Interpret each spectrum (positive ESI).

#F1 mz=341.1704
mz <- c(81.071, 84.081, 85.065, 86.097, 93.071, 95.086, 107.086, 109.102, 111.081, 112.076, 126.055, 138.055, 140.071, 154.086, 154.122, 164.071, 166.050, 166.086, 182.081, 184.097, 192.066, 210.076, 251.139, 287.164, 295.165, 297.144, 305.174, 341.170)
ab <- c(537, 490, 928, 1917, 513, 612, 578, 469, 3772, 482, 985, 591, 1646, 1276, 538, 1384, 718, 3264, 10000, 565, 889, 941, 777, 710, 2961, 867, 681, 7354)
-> Composition C16H25N2O6+; not identified further. Class: Carboxylic acids and derivatives. Confidence 0.99. RT 304 s.
Peaks: 81.071 C6H9+ | 84.081 C5H10N+ | 85.065 C5H9O+ | 86.097 C5H12N+ | 93.071 C7H9+ | 95.086 C7H11+ | 107.086 C8H11+ | 109.102 C8H13+ | 111.081 C7H11O+ | 112.076 C6H10NO+ | 126.055 C6H8NO2+ | 138.055 C7H8NO2+ | 140.071 C7H10NO2+ | 154.086 C8H12NO2+ loss of C8H13NO4 | 154.122 C9H16NO+ loss of C7H9NO5 | 164.071 C9H10NO2+ loss of C7H15NO4 | 166.050 C8H8NO3+ loss of C8H17NO3 | 166.086 C9H12NO2+ loss of C7H13NO4 | 182.081 C9H12NO3+ loss of C7H13NO3 | 184.097 C9H14NO3+ loss of C7H11NO3 | 192.066 C10H10NO3+ loss of C6H15NO3 | 210.076 C10H12NO4+ loss of C6H13NO2 | 251.139 C13H19N2O3+ loss of C3H6O3 | 295.165 C15H23N2O4+ loss of CH2O2 | 297.144 C14H21N2O5+ loss of C2H4O | 341.170 precursor

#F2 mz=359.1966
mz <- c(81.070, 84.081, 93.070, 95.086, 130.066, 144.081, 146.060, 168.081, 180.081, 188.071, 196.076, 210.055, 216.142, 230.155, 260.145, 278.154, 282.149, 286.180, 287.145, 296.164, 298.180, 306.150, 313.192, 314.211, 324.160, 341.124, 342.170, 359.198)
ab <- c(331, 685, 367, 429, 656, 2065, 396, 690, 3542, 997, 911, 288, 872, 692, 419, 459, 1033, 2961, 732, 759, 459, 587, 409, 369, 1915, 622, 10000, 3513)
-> Best ion formula, uncertain: C20H27N2O4+. Confidence 0.78. RT 304 s.
Peaks: 84.081 C5H10N+ | 95.086 C7H11+ | 130.066 C9H8N+ | 144.081 C10H10N+ | 168.081 C12H10N+ loss of C8H17NO4 | 180.081 C13H10N+ loss of C7H17NO4 | 188.071 C11H10NO2+ loss of C9H17NO2 | 196.076 C13H10NO+ loss of C7H17NO3 | 230.155 C15H20NO+ loss of C5H7NO3 | 260.145 C19H18N+ loss of CH9NO4 | 278.154 C19H20NO+ loss of CH7NO3 | 282.149 C18H20NO2+ loss of C2H7NO2 | 286.180 C18H24NO2+ loss of C2H3NO2 | 296.164 C19H22NO2+ loss of CH5NO2 | 298.180 C19H24NO2+ loss of CH3NO2 | 306.150 C20H20NO2+ loss of 2 H2O + NH3 | 313.192 C19H25N2O2+ loss of CH2O2 | 324.160 C20H22NO3+ loss of H2O + NH3 | 342.170 C20H24NO4+ loss of NH3 | 359.198 precursor

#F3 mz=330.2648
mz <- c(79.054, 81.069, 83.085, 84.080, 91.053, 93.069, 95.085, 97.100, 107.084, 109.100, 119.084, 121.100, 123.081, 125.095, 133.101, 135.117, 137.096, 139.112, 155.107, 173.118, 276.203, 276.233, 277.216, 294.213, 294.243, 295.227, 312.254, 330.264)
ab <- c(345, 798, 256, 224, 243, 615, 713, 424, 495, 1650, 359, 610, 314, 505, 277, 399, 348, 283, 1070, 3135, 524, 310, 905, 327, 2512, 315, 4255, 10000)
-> Composition C18H36NO4+; not identified further. Confidence 1.00. RT 304 s.
Peaks: 79.054 C6H7+ | 81.069 C6H9+ | 83.085 C6H11+ | 84.080 C5H10N+ | 123.081 C8H11O+ | 133.101 C10H13+ loss of C8H23NO4 | 135.117 C10H15+ loss of C8H21NO4 | 137.096 C9H13O+ loss of C9H23NO3 | 139.112 C9H15O+ loss of C9H21NO3 | 155.107 C9H15O2+ loss of C9H21NO2 | 173.118 C9H17O3+ loss of C9H19NO | 276.233 C18H30NO+ loss of 3 H2O | 277.216 C18H29O2+ loss of 2 H2O + NH3 | 294.243 C18H32NO2+ loss of 2 H2O | 295.227 C18H31O3+ loss of H2O + NH3 | 312.254 C18H34NO3+ loss of H2O | 330.264 precursor

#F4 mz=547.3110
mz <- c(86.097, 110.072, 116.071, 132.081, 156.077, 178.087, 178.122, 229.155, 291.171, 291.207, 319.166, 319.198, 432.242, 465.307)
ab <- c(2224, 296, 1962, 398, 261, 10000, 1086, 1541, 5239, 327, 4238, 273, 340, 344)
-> Ion C28H43N4O7+, likely [M+H]+ of C28H42N4O7; structure open. Confidence 0.94. RT 305 s.
Peaks: 86.097 C5H12N+ | 116.071 C5H10NO2+ | 178.087 C10H12NO2+ | 178.122 C9H14N4+• | 229.155 C11H21N2O3+ | 291.171 C16H23N2O3+ | 319.166 C17H23N2O4+

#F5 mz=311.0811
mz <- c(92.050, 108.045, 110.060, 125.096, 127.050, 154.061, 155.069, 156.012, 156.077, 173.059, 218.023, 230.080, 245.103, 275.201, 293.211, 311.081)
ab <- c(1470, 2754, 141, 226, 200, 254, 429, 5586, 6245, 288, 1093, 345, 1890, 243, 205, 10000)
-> C12H14N4O4S, seen as [M+H]+. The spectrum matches Sulfadimethoxine, COc1cc(NS(=O)(=O)c2ccc(N)cc2)nc(OC)n1 (MSI level 2). Belongs to Benzenoids / Benzene and substituted derivatives. RT 310 s.
Peaks: 92.050 C6H6N+ from *c1ccc(N)cc1 | 108.045 C6H6NO+ | 110.060 C6H8NO+ | 127.050 C5H7N2O2+ loss of C7H8N2O2S | 154.061 C6H8N3O2+ from *Nc1cc(OC)nc(OC)n1 | 156.012 C6H6NO2S+ from *S(=O)(=O)c1ccc(N)cc1 | 156.077 C6H10N3O2+ from *Nc1cc(OC)nc(OC)n1 | 218.023 C6H8N3O4S+ from *S(=O)(=O)Nc1cc(OC)nc(OC)n1 | 245.103 C12H13N4O2+ loss of H2O2S | 311.081 precursor

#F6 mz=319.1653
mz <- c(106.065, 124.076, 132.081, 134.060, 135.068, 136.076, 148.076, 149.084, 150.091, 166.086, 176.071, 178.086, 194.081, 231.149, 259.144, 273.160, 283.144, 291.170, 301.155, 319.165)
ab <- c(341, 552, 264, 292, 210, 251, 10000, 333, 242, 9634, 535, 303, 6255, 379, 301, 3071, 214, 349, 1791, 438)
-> Ion C17H23N2O4+, likely [M+H]+ of C17H22N2O4; structure open. Confidence 0.95. RT 310 s.
Peaks: 124.076 C7H10NO+ loss of C10H13NO3 | 148.076 C9H10NO+ loss of C8H13NO3 | 166.086 C9H12NO2+ loss of C8H11NO2 | 176.071 C10H10NO2+ loss of C7H13NO2 | 194.081 C10H12NO3+ loss of C7H11NO | 273.160 C16H21N2O2+ loss of CH2O2 | 301.155 C17H21N2O3+ loss of H2O | 319.165 precursor

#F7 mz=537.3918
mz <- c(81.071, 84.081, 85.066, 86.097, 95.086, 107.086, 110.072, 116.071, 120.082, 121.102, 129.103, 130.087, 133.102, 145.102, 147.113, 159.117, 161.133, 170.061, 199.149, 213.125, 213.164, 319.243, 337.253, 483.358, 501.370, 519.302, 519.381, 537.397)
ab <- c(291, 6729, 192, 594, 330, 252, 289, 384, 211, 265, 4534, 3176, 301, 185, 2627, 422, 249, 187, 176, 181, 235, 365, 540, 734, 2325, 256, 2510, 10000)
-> [M+H]+, C30H52N2O6, CC(CCC(=O)NC(CCCCN)C(=O)O)C1CCC2C3C(O)CC4CC(O)CCC4(C)C3CC(O)C12C, Lys-CA [level 2] Could also be Lys-bMCA (CC(CCC(=O)NC(CCCCN)C(=O)O)C1CCC2C3C(O)C(O)C4CC(O)CCC4(C)C3CCC12C). RT 311 s.
Peaks: 81.071 C6H9+ | 84.081 C5H10N+ | 85.066 C5H9O+ | 86.097 C5H12N+ | 95.086 C7H11+ | 107.086 C8H11+ | 121.102 C9H13+ | 129.103 C6H13N2O+ | 130.087 C6H12NO2+ | 133.102 C10H13+ | 145.102 C11H13+ | 147.113 C6H15N2O2+ | 159.117 C12H15+ | 161.133 C12H17+ | 199.149 C15H19+ | 213.164 C16H21+ | 483.358 C30H47N2O3+ loss of 3 H2O | 501.370 C30H49N2O4+ loss of 2 H2O | 519.381 C30H51N2O5+ loss of H2O | 537.397 precursor

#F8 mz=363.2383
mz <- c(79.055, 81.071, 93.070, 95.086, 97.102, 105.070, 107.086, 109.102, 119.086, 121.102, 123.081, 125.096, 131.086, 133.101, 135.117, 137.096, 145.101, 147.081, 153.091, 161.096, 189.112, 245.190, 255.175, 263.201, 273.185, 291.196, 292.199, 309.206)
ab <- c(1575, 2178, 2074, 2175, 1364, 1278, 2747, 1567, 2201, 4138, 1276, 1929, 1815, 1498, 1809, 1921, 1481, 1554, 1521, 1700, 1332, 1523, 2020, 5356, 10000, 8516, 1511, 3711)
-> Ion C18H35O7+, likely [M+H]+ of C18H34O7; structure open. Confidence 0.96. RT 313 s.
Peaks: 79.055 C6H7+ | 81.071 C6H9+ | 93.070 C7H9+ | 95.086 C7H11+ | 97.102 C7H13+ | 105.070 C8H9+ | 107.086 C8H11+ | 109.102 C8H13+ | 119.086 C9H11+ | 121.102 C9H13+ | 123.081 C8H11O+ | 125.096 C8H13O+ | 131.086 C10H11+ | 133.101 C10H13+ | 135.117 C10H15+ | 137.096 C9H13O+ | 145.101 C11H13+ | 147.081 C10H11O+ | 153.091 C9H13O2+ | 161.096 C11H13O+ | 189.112 C9H17O4+ loss of C9H18O3 | 245.190 C17H25O+ loss of CH10O6 | 263.201 C17H27O2+ loss of CH8O5 | 273.185 C18H25O2+ loss of H10O5 | 291.196 C18H27O3+ loss of H8O4 | 309.206 C18H29O4+ loss of 3 H2O

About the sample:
Species: Mus musculus
Mass spectrometer: Q Exactive
Preparation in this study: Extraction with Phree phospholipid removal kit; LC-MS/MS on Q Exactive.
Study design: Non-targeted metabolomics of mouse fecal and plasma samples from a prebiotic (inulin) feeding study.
Sample metadata: treatment: inulin prebiotic; extract: Phree phospholipid removal kit; material: feces
Title: Plasma and Fecal Samples
Repository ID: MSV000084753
